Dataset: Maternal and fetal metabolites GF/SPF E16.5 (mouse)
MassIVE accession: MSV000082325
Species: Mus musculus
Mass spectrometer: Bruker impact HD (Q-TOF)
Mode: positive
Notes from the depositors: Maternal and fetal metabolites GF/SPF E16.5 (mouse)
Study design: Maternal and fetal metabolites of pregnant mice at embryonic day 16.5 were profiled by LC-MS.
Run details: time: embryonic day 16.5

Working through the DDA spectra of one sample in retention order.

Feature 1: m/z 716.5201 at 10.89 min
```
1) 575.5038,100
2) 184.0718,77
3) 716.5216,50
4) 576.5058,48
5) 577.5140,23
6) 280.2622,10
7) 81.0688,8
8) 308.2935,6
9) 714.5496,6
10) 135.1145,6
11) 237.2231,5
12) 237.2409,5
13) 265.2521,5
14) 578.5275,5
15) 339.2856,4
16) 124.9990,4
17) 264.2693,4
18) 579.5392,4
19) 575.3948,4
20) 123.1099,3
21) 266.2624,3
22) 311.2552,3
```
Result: The ion is C39H75NO8P+. Class: Glycerophospholipids.
Peak assignments: m/z 81.0688 C6H9+; m/z 124.9990 C2H6O4P+; m/z 184.0718 C5H15NO4P+; m/z 264.2693 C18H34N+; m/z 265.2521 C18H33O+; m/z 280.2622 C18H34NO+; m/z 308.2935 C20H38NO+; m/z 575.5038 C37H67O4+; m/z 577.5140 C37H69O4+; m/z 716.5216 precursor

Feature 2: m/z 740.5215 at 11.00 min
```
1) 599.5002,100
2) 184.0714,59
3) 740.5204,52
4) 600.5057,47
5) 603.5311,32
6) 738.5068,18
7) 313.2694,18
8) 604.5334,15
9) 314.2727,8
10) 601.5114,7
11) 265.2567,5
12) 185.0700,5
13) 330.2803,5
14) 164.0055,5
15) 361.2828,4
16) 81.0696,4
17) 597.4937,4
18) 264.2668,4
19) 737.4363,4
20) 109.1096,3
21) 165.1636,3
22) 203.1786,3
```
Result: The ion is C41H75NO8P+. Class: Glycerophospholipids.
Peak assignments: m/z 81.0696 C6H9+; m/z 184.0714 C5H15NO4P+; m/z 330.2803 C22H36NO+; m/z 361.2828 C20H42O3P+; m/z 599.5002 C39H67O4+; m/z 603.5311 C39H71O4+; m/z 740.5204 precursor

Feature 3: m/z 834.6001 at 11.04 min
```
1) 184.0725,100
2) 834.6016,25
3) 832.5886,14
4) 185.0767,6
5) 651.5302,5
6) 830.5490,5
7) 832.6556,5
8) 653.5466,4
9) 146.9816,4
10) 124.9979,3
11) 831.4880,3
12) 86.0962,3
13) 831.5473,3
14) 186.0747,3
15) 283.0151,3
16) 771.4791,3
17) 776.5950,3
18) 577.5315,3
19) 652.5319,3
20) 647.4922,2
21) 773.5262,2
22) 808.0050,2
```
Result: [M+H]+ of PC 40:6, C48H84NO8P.
Peak assignments: m/z 184.0725 C5H15NO4P+; m/z 834.6016 precursor

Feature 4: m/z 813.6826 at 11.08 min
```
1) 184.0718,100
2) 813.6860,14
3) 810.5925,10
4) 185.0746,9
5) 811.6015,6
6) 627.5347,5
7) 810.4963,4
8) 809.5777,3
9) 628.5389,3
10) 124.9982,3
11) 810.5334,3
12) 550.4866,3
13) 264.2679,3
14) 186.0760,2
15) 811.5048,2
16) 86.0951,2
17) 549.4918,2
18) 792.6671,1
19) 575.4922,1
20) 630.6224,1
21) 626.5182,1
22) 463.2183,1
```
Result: SM 42:2;O2, C47H93N2O6P, [M+H]+; sphingomyelin by its class-specific fragments.
Peak assignments: m/z 184.0718 C5H15NO4P+; m/z 813.6860 precursor

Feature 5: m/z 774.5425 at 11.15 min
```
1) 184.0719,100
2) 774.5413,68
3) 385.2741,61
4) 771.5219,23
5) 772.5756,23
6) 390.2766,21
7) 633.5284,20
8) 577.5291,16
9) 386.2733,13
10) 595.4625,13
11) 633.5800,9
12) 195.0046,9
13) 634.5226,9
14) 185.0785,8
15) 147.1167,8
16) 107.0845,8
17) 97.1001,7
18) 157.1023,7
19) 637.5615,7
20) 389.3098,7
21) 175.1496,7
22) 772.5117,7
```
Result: The ion is C45H77NO7P+.
Peak assignments: m/z 97.1001 C7H13+; m/z 107.0845 C8H11+; m/z 147.1167 C11H15+; m/z 184.0719 C5H15NO4P+; m/z 195.0046 C5H8O6P+; m/z 385.2741 C25H37O3+; m/z 774.5413 precursor

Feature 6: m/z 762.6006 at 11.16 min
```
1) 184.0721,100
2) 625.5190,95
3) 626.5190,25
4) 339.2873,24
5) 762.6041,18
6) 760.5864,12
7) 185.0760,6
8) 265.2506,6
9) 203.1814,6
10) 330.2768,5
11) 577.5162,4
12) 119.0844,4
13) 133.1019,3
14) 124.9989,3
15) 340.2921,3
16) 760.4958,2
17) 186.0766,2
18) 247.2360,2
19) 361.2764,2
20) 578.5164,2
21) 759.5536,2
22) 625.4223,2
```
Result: phosphatidylcholine; PC 34:0; C42H84NO8P; [M+H]+.
Peak assignments: m/z 184.0721 C5H15NO4P+; m/z 265.2506 C18H33O+; m/z 330.2768 C22H36NO+; m/z 339.2873 C21H39O3+; m/z 577.5162 C37H69O4+; m/z 762.6041 precursor

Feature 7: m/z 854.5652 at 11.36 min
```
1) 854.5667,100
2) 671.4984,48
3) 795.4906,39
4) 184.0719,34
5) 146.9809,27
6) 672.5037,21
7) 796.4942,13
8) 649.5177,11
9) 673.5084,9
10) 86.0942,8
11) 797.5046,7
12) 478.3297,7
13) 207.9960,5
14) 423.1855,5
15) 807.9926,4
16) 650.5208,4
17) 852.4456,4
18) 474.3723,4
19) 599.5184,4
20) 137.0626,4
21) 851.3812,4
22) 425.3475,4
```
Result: Likely formula C48H82NO8P ([M+Na]+, ion C48H82NNaO8P+). Class: Glycerophospholipids.
Peak assignments: m/z 146.9809 C2H5NaO4P+; m/z 207.9960 C3H8NNaO6P+; m/z 795.4906 C45H73NaO8P+ (loss of C3H9N); m/z 797.5046 C45H75NaO8P+ (loss of C3H7N); m/z 854.5667 precursor

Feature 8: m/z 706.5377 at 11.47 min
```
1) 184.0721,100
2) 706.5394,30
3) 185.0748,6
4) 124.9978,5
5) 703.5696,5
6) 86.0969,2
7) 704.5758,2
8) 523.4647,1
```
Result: PC 30:0, C38H76NO8P, [M+H]+; phosphatidylcholine by its class-specific fragments. Sum composition; the individual chains are not resolved.
Peak assignments: m/z 184.0721 C5H15NO4P+; m/z 706.5394 precursor

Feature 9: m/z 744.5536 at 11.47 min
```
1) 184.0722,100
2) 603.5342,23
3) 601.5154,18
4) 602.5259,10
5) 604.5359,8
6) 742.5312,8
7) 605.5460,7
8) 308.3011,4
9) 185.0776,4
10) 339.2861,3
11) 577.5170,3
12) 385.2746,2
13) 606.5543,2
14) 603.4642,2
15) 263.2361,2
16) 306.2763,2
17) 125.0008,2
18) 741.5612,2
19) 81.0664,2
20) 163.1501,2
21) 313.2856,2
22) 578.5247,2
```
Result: The ion is C41H79NO8P+.
Peak assignments: m/z 184.0722 C5H15NO4P+; m/z 601.5154 C39H69O4+; m/z 602.5259 C35H73NO4P+; m/z 603.5342 C39H71O4+; m/z 605.5460 C39H73O4+

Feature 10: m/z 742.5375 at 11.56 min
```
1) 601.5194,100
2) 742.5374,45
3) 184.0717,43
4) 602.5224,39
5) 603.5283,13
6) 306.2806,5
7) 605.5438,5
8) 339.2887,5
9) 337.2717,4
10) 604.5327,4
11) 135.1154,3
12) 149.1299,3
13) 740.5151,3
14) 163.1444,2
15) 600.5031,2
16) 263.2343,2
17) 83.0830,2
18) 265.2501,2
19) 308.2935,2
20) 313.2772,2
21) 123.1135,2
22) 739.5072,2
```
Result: The ion is C41H77NO8P+. Class: Glycerophospholipids.
Peak assignments: m/z 184.0717 C5H15NO4P+; m/z 339.2887 C21H39O3+; m/z 601.5194 C39H69O4+; m/z 742.5374 precursor

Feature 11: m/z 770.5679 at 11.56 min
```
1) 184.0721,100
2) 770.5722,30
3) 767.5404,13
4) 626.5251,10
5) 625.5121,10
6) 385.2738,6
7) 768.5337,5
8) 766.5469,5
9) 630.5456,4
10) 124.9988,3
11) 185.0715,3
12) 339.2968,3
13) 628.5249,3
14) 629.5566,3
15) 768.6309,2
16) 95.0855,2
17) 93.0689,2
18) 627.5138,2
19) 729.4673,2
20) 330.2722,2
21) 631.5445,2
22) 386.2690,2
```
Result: The ion is C43H81NO8P+. Class: Glycerophospholipids.
Peak assignments: m/z 184.0721 C5H15NO4P+; m/z 385.2738 C25H37O3+; m/z 626.5251 C37H73NO4P+; m/z 630.5456 C40H72NO4+; m/z 770.5722 precursor

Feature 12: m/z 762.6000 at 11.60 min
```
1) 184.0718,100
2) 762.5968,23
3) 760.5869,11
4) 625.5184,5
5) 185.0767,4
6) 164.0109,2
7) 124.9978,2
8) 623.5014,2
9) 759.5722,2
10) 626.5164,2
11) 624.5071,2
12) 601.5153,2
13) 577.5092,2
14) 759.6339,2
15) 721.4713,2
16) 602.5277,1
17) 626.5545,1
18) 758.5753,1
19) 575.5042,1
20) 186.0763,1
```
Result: phosphatidylcholine; PC 34:0; C42H84NO8P; [M+H]+. Only the total of carbons and double bonds is known.
Peak assignments: m/z 184.0718 C5H15NO4P+; m/z 762.5968 precursor

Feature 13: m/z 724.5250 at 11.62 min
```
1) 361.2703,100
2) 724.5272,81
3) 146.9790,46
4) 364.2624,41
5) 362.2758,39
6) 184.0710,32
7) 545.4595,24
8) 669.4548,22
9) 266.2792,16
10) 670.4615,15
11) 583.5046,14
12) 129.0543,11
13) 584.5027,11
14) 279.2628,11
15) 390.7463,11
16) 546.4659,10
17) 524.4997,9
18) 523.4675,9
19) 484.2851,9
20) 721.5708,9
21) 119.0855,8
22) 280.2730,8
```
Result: The ion is C41H75NO7P+. Class: Glycerophospholipids.
Peak assignments: m/z 119.0855 C9H11+; m/z 129.0543 C6H9O3+; m/z 361.2703 C23H37O3+; m/z 523.4675 C33H63O4+; m/z 524.4997 C33H66NO3+; m/z 583.5046 C39H67O3+; m/z 584.5027 C38H66NO3+; m/z 724.5272 precursor

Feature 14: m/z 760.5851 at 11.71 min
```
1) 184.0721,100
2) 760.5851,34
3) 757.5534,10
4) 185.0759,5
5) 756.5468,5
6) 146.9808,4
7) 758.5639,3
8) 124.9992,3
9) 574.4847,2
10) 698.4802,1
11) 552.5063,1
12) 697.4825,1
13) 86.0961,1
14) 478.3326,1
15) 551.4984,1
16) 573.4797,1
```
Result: Likely formula C42H82NO8P ([M+H]+, ion C42H83NO8P+).
Peak assignments: m/z 184.0721 C5H15NO4P+; m/z 760.5851 precursor

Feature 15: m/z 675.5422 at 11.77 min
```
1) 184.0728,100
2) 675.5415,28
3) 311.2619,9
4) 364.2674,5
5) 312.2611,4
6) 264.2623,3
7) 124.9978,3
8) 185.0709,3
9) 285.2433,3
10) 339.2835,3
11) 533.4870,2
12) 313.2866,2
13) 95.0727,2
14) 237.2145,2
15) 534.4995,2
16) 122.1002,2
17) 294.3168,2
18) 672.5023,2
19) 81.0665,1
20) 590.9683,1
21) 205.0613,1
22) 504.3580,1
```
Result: Lipid: SM 32:1;O2 (C37H75N2O6P, [M+H]+).
Peak assignments: m/z 184.0728 C5H15NO4P+; m/z 675.5415 precursor

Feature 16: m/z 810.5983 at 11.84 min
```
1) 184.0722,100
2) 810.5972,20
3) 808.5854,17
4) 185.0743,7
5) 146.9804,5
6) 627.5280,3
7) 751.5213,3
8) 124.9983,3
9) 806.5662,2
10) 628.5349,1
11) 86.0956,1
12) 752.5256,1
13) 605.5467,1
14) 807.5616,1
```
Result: Likely formula C46H84NO8P ([M+H]+, ion C46H85NO8P+). Class: Glycerophospholipids.
Peak assignments: m/z 184.0722 C5H15NO4P+; m/z 810.5972 precursor

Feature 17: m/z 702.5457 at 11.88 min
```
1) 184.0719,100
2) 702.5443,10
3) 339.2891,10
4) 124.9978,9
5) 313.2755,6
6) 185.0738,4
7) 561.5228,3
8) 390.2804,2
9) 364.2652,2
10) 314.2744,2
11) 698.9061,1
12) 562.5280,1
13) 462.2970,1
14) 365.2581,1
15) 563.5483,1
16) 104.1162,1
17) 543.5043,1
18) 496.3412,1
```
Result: The ion is C39H77NO7P+. Class: Glycerophospholipids.
Peak assignments: m/z 184.0719 C5H15NO4P+; m/z 339.2891 C21H39O3+; m/z 702.5443 precursor

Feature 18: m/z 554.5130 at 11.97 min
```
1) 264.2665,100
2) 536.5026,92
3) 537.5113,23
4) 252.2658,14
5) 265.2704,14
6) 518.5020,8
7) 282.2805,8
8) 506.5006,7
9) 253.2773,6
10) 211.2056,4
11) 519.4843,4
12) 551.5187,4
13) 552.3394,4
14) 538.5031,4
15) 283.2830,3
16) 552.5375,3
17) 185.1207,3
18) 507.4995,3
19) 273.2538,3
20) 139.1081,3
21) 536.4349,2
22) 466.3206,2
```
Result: Likely formula C34H67NO4 ([M+H]+, ion C34H68NO4+). Class: Organooxygen compounds.
Peak assignments: m/z 211.2056 C14H27O+; m/z 264.2665 C18H34N+; m/z 536.5026 C34H66NO3+ (loss of H2O)

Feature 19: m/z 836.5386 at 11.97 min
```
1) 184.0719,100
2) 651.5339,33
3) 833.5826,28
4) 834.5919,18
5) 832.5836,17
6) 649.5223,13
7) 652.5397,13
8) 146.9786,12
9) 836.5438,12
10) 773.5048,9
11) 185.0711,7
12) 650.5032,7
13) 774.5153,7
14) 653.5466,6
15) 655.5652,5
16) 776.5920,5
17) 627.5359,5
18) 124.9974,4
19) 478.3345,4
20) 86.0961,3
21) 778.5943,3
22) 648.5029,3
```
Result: Likely formula C46H78NO10P ([M+H]+, ion C46H79NO10P+). Class: Glycerophospholipids.
Peak assignments: m/z 146.9786 C3HNO6+•; m/z 184.0719 C5H15NO4P+; m/z 653.5466 C43H73O4+; m/z 655.5652 C43H75O4+; m/z 836.5438 precursor

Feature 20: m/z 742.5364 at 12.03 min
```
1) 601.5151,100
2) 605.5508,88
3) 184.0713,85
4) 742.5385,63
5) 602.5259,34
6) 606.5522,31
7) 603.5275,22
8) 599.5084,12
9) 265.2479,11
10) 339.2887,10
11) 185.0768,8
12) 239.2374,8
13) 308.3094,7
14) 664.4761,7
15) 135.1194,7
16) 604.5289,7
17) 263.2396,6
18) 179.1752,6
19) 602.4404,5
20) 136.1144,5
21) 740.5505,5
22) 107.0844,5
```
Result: The ion is C41H77NO8P+. Class: Glycerophospholipids.
Peak assignments: m/z 107.0844 C8H11+; m/z 184.0713 C9H12O4+•; m/z 239.2374 C16H31O+; m/z 339.2887 C21H39O3+; m/z 601.5151 C39H69O4+; m/z 602.5259 C35H73NO4P+; m/z 605.5508 C39H73O4+; m/z 742.5385 precursor
